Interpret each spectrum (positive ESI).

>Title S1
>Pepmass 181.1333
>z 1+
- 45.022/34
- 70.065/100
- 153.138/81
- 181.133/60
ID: Composition C10H17N2O+; not identified further. (p = 0.99). tR 1109 s. CE 50.
Assigned peaks: m/z 181.133 precursor; m/z 153.138 C9H17N2+; m/z 70.065 C4H8N+

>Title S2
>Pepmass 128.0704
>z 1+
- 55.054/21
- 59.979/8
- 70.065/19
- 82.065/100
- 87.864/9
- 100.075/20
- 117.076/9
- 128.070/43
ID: Composition C6H10NO2+; not identified further. (p = 1.00). tR 1109 s. CE 50.
Assigned peaks: m/z 128.070 precursor; m/z 100.075 C5H10NO+; m/z 82.065 C5H8N+; m/z 70.065 C4H8N+; m/z 55.054 C4H7+

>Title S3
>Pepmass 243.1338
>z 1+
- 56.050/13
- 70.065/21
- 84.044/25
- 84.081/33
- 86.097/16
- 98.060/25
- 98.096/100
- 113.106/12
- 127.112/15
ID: Composition C11H19N2O4+; not identified further. (p = 0.99). tR 1109 s. CE 50.
Assigned peaks: m/z 127.112 C8H15O+; m/z 113.106 C6H13N2+; m/z 98.096 C6H12N+; m/z 98.060 C5H8NO+; m/z 86.097 C5H12N+; m/z 84.081 C5H10N+; m/z 84.044 C4H6NO+; m/z 70.065 C4H8N+; m/z 56.050 C3H6N+

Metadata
Species: Escherichia coli
Instrument: Thermo Orbitrap Exploris 240
Run details: strain: clinical isolate; material: culture supernatant; time: 4 h; treatment: untreated growth control
Title: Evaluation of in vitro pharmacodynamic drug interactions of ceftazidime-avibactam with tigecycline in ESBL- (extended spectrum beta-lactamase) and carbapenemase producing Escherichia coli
